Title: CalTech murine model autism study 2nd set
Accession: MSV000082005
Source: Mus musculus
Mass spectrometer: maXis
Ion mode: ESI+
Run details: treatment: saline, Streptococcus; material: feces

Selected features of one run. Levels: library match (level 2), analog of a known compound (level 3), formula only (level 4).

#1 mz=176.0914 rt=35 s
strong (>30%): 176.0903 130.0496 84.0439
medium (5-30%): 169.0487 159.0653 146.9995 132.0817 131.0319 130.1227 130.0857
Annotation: Likely formula C7H13NO4 ([M+H]+, ion C7H14NO4+). Class: Carboxylic acids and derivatives.
Annotated peaks: 84.0439 C4H6NO+ loss of C3H8O3; 130.0496 C5H8NO3+ loss of C2H6O; 130.0857 C6H12NO2+ loss of CH2O2; 159.0653 C7H11O4+ loss of NH3; 176.0903 C7H14NO4+ (precursor)
Possible structures for C7H13NO4 [M+H]+ (probability): Poly(gamma-ethyl L-glutamate), CCOC(=O)CCC(N)C(=O)O: 0.45; dimethyl 2-aminopentanedioate, COC(=O)CCC(N)C(=O)OC: 0.05; something else: 0.50

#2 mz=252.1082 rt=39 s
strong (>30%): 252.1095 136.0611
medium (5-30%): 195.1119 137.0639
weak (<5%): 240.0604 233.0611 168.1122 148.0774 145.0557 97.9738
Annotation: The ion is C10H14N5O3+.
Annotated peaks: 136.0611 C5H6N5+ loss of C5H8O3; 252.1095 C10H14N5O3+ (precursor)
Possible structures for C10H13N5O3 [M+H]+ (probability): cordycepin, Nc1ncnc2c1ncn2C1OC(CO)CC1O: 0.10; Oxetanocin A, Nc1ncnc2c1ncn2C1OC(CO)C1CO: 0.06; Nc1ncnc2c1ncn2C1OCC(CO)C1O: 0.05; something else: 0.79

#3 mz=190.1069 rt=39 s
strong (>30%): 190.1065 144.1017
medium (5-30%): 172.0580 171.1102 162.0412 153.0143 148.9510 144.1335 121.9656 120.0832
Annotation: The ion is C8H16NO4+. Class: Carboxylic acids and derivatives.
Annotated peaks: 144.1017 C7H14NO2+ loss of CH2O2; 190.1065 C8H16NO4+ (precursor)

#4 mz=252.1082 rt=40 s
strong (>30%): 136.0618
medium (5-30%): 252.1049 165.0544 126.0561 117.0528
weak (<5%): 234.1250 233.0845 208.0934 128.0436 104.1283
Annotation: Likely formula C10H13N5O3 ([M+H]+, ion C10H14N5O3+).
Annotated peaks: 136.0618 C5H6N5+ loss of C5H8O3
Possible structures for C10H13N5O3 [M+H]+ (probability): cordycepin, Nc1ncnc2c1ncn2C1OC(CO)CC1O: 0.25; Oxetanocin A, Nc1ncnc2c1ncn2C1OC(CO)C1CO: 0.05; 5'-deoxyadenosine, CC1OC(n2cnc3c(N)ncnc32)C(O)C1O: 0.04; 5-(6-aminopurin-9-yl)-4-(hydroxymethyl)oxolan-3-ol, Nc1ncnc2c1ncn2C1OCC(O)C1CO: 0.03; something else: 0.63

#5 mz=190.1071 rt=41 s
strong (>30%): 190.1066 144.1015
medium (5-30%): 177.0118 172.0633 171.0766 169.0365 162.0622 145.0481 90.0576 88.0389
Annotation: The ion is C8H16NO4+. Class: Carboxylic acids and derivatives.
Annotated peaks: 88.0389 C3H6NO2+ loss of C5H10O2; 144.1015 C7H14NO2+ loss of CH2O2; 145.0481 C6H9O4+ loss of C2H7N; 190.1066 C8H16NO4+ (precursor)

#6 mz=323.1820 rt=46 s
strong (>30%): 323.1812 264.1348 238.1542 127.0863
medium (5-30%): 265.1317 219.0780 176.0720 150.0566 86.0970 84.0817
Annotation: No annotation.

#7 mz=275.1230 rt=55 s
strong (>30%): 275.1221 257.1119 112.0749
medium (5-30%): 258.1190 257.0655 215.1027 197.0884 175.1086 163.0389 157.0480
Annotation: Likely formula C11H18N2O6 ([M+H]+, ion C11H19N2O6+). Class: Carboxylic acids and derivatives.
Annotated peaks: 112.0749 C6H10NO+ loss of C5H9NO5; 157.0480 C7H9O4+ loss of C4H10N2O2; 163.0389 C9H7O3+ loss of C2H12N2O3; 215.1027 C9H15N2O4+ loss of C2H4O2; 257.1119 C11H17N2O5+ loss of H2O; 275.1221 C11H19N2O6+ (precursor)
Possible structures for C11H18N2O6 [M+H]+ (probability): CC(=O)NCCCC(NC(=O)CCC(=O)O)C(=O)O (in silico): 0.16; CC(=O)NC(CCCNC(=O)CCC(=O)O)C(=O)O (in silico): 0.05; something else: 0.79

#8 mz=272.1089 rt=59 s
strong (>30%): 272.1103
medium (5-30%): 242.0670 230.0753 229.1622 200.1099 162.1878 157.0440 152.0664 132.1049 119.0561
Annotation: No confident match or formula.

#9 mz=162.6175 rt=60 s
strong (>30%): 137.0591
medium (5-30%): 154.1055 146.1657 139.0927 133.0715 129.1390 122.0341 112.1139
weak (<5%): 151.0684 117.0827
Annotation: No confident match or formula.

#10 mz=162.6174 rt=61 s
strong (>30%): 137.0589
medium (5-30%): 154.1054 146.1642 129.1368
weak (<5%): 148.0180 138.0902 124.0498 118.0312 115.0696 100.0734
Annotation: Unknown.

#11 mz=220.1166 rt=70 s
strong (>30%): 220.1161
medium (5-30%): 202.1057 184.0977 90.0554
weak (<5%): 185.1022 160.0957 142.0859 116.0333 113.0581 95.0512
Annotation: The ion is C9H18NO5+.
Annotated peaks: 90.0554 C3H8NO2+ loss of C6H10O3; 116.0333 C4H6NO3+ loss of C5H12O2; 142.0859 C7H12NO2+ loss of C2H6O3; 160.0957 C7H14NO3+ loss of C2H4O2; 202.1057 C9H16NO4+ loss of H2O; 220.1161 C9H18NO5+ (precursor)
Possible structures for C9H17NO5 [M+H]+ (probability): pantothenic acid, CC(C)(CO)C(O)C(=O)NCCC(=O)O: 0.34; something else: 0.66

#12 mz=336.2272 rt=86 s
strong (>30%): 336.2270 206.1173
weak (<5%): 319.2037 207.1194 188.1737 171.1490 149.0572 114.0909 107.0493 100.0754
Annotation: Likely formula C18H29N3O3 ([M+H]+, ion C18H30N3O3+). Class: Phenols.
Annotated peaks: 114.0909 C6H12NO+; 206.1173 C12H16NO2+ loss of C6H14N2O; 336.2270 C18H30N3O3+ (precursor)
Possible structures for C18H29N3O3 [M+H]+ (probability): CC(=O)NCCCCNCCCNC(=O)CCc1ccc(O)cc1 (in silico): 0.22; something else: 0.78

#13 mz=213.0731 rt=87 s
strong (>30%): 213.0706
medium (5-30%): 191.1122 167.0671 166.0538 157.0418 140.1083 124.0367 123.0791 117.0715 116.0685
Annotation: Not annotated.

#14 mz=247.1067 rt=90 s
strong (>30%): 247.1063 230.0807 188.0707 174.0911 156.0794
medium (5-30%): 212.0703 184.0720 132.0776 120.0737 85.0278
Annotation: Formula only (level 4): ion C13H15N2O3+; adduct uncertain.
Annotated peaks: 85.0278 C4H5O2+ loss of C9H10N2O; 156.0794 C11H10N+ loss of C2H5NO3; 174.0911 C11H12NO+ loss of C2H3NO2; 188.0707 C11H10NO2+ loss of C2H5NO; 212.0703 C13H10NO2+ loss of H2O + NH3; 230.0807 C13H12NO3+ loss of NH3; 247.1063 C13H15N2O3+ (precursor)

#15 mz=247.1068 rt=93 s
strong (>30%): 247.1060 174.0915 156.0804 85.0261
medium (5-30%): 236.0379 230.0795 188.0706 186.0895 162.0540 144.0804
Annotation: The ion is C13H15N2O3+.
Annotated peaks: 144.0804 C10H10N+ loss of C3H5NO3; 156.0804 C11H10N+ loss of C2H5NO3; 162.0540 C9H8NO2+ loss of C4H7NO; 174.0915 C11H12NO+ loss of C2H3NO2; 188.0706 C11H10NO2+ loss of C2H5NO; 230.0795 C13H12NO3+ loss of NH3; 247.1060 C13H15N2O3+ (precursor)

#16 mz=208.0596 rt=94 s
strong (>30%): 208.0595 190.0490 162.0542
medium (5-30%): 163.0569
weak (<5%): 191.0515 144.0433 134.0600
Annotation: Likely formula C10H9NO4 ([M+H]+, ion C10H10NO4+).
Annotated peaks: 144.0433 C9H6NO+ loss of CH2O2 + H2O; 162.0542 C9H8NO2+ loss of CH2O2; 190.0490 C10H8NO3+ loss of H2O; 208.0595 C10H10NO4+ (precursor)
Possible structures for C10H9NO4 [M+H]+ (probability): 2-(6-hydroxy-2-oxo-1,3-dihydroindol-3-yl)acetic acid, O=C(O)CC1C(=O)Nc2cc(O)ccc21: 0.08; 2-(7-hydroxy-2-oxo-1,3-dihydroindol-3-yl)acetic acid, O=C(O)CC1C(=O)Nc2c(O)cccc21: 0.07; 2-(5-hydroxy-2-oxo-1,3-dihydroindol-3-yl)acetic acid, O=C(O)CC1C(=O)Nc2ccc(O)cc21 (in silico): 0.05; something else: 0.80

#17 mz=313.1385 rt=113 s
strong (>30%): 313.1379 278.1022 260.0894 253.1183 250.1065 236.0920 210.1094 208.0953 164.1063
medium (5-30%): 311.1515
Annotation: Ion formula probably C14H21N2O6+.
Annotated peaks: 164.1063 C10H14NO+ loss of C4H7NO5; 208.0953 C11H14NO3+ loss of C3H7NO3; 236.0920 C12H14NO4+ loss of C2H7NO2; 250.1065 C13H16NO4+ loss of CH5NO2; 253.1183 C12H17N2O4+ loss of C2H4O2; 278.1022 C14H16NO5+ loss of H2O + NH3; 313.1379 C14H21N2O6+ (precursor)

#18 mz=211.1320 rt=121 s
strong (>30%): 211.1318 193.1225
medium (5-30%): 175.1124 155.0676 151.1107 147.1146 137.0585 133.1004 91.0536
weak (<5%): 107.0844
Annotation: [M+H]+ of C12H18O3. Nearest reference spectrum Jasmonic acid, CCC=CCC1C(=O)CCC1CC(=O)O; the fit is partial, so an isomer is as likely. Belongs to Fatty Acyls.
Annotated peaks: 91.0536 C7H7+ loss of C5H12O3; 107.0844 C8H11+ loss of C4H8O3; 133.1004 C10H13+ loss of C2H6O3; 137.0585 C8H9O2+ loss of C4H10O; 151.1107 C10H15O+ loss of C2H4O2; 193.1225 C12H17O2+ loss of H2O; 211.1318 C12H19O3+ (precursor)

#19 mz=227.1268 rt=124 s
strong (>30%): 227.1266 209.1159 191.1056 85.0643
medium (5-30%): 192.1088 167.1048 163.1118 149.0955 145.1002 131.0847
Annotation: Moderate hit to 12-hydroxyjasmonic acid, C(=CCCO)CC1C(=O)CCC1CC(=O)O; C12H18O4 as [M+H]+. The formula is firmer than the structure. Class: Lipids and lipid-like molecules / Fatty Acyls.
Annotated peaks: 85.0643 C5H9O+ loss of C7H10O3; 131.0847 C10H11+ loss of C2H8O4; 145.1002 C11H13+ loss of CH6O4; 149.0955 C10H13O+ loss of C2H6O3; 163.1118 C11H15O+ loss of CH2O2 + H2O; 191.1056 C12H15O2+ loss of 2 H2O; 209.1159 C12H17O3+ loss of H2O; 227.1266 C12H19O4+ (precursor)

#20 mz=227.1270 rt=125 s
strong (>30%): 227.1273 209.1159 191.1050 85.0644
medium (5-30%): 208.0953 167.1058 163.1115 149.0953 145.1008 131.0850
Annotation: Tentative: 12-hydroxyjasmonic acid (C12H18O4, [M+H]+), C(C=CCCO)C1C(=O)CCC1CC(=O)O, or a close isomer.
Annotated peaks: 85.0644 C5H9O+ loss of C7H10O3; 131.0850 C10H11+ loss of C2H8O4; 145.1008 C11H13+ loss of CH6O4; 149.0953 C10H13O+ loss of C2H6O3; 163.1115 C11H15O+ loss of CH2O2 + H2O; 167.1058 C10H15O2+ loss of C2H4O2; 191.1050 C12H15O2+ loss of 2 H2O; 209.1159 C12H17O3+ loss of H2O; 227.1273 C12H19O4+ (precursor)

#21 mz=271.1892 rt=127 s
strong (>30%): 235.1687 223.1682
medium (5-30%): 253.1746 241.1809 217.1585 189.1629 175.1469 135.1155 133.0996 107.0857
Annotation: The ion is C15H27O4+. This ion alone may not settle the call.
Annotated peaks: 107.0857 C8H11+ loss of C7H16O4; 135.1155 C10H15+ loss of C5H12O4; 175.1469 C13H19+ loss of C2H8O4; 189.1629 C14H21+ loss of CH6O4; 217.1585 C15H21O+ loss of 3 H2O; 223.1682 C14H23O2+ loss of CH4O2; 235.1687 C15H23O2+ loss of 2 H2O

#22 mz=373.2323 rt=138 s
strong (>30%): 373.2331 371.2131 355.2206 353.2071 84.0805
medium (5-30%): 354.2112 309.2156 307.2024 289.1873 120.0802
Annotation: C18H33N2O6+ fits the precursor and fragments; [M+H]+ of C18H32N2O6. Structure not assigned.
Annotated peaks: 84.0805 C5H10N+; 120.0802 C8H10N+; 309.2156 C17H29N2O3+ loss of CH2O2 + H2O; 355.2206 C18H31N2O5+ loss of H2O; 373.2331 C18H33N2O6+ (precursor)

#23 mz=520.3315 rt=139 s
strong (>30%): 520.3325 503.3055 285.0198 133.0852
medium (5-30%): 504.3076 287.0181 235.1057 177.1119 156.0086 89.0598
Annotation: [M+NH4]+ of C22H46O12: undecaethylene glycol, OCCOCCOCCOCCOCCOCCOCCOCCOCCOCCOCCO. Class: Organooxygen compounds.
Annotated peaks: 89.0598 C4H9O2+; 133.0852 C6H13O3+; 177.1119 C8H17O4+; 503.3055 C22H47O12+ loss of NH3; 520.3325 C22H50NO12+ (precursor)
Possible structures for C22H46O12 [M+NH4]+ (probability): undecaethylene glycol, OCCOCCOCCOCCOCCOCCOCCOCCOCCOCCOCCO: 0.99; something else: 0.01

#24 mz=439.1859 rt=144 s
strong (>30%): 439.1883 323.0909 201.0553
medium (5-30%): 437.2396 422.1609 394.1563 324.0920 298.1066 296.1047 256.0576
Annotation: Unknown.

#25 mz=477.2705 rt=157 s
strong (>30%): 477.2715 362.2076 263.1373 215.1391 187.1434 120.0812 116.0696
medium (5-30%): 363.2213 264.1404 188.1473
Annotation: Likely formula C24H36N4O6 ([M+H]+, ion C24H37N4O6+). Class: Polypeptides.
Annotated peaks: 116.0696 C5H10NO2+; 120.0812 C8H10N+; 187.1434 C9H19N2O2+; 215.1391 C10H19N2O3+; 263.1373 C14H19N2O3+; 363.2213 C15H31N4O6+ loss of C9H6; 477.2715 C24H37N4O6+ (precursor)
Possible structures for C24H36N4O6 [M+H]+ (probability): CCC(C)C(NC(=O)C(N)C(C)O)C(=O)NC(Cc1ccccc1)C(=O)N1CCCC1C(=O)O (in silico): 0.11; CC(C)CC(NC(=O)C(N)C(C)O)C(=O)NC(Cc1ccccc1)C(=O)N1CCCC1C(=O)O (in silico): 0.06; something else: 0.83

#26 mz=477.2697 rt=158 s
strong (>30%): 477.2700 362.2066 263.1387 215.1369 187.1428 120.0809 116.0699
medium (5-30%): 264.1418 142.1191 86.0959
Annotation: Likely formula C24H36N4O6 ([M+H]+, ion C24H37N4O6+).
Annotated peaks: 86.0959 C5H12N+; 116.0699 C5H10NO2+; 120.0809 C8H10N+; 187.1428 C9H19N2O2+; 263.1387 C14H19N2O3+; 362.2066 C19H28N3O4+ loss of C5H9NO2; 477.2700 C24H37N4O6+ (precursor)
Possible structures for C24H36N4O6 [M+H]+ (probability): CCC(C)C(NC(=O)C(N)C(C)O)C(=O)NC(Cc1ccccc1)C(=O)N1CCCC1C(=O)O (in silico): 0.11; CC(C)CC(NC(=O)C(N)C(C)O)C(=O)NC(Cc1ccccc1)C(=O)N1CCCC1C(=O)O (in silico): 0.06; something else: 0.83

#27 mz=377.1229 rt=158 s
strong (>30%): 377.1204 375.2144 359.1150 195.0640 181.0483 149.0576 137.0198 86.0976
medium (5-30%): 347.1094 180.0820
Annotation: Unassigned.

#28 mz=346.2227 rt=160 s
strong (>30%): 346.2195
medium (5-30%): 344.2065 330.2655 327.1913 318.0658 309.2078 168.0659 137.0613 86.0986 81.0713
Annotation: No confident match or formula.

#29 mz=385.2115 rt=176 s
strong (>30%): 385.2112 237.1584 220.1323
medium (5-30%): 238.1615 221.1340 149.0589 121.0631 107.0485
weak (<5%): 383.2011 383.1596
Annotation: The ion is C22H29N2O4+.
Annotated peaks: 107.0485 C7H7O+; 149.0589 C9H9O2+; 220.1323 C13H18NO2+ loss of C9H11NO2; 237.1584 C13H21N2O2+ loss of C9H8O2; 385.2112 C22H29N2O4+ (precursor)

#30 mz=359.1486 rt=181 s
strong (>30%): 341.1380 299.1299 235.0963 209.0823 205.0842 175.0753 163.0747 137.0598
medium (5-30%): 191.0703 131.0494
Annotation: The ion is C20H23O6+.
Annotated peaks: 131.0494 C9H7O+; 137.0598 C8H9O2+; 163.0747 C10H11O2+ loss of C10H12O4; 175.0753 C11H11O2+ loss of C9H12O4; 191.0703 C11H11O3+ loss of C9H12O3; 205.0842 C12H13O3+ loss of C8H10O3; 235.0963 C13H15O4+ loss of C7H8O2; 341.1380 C20H21O5+ loss of H2O
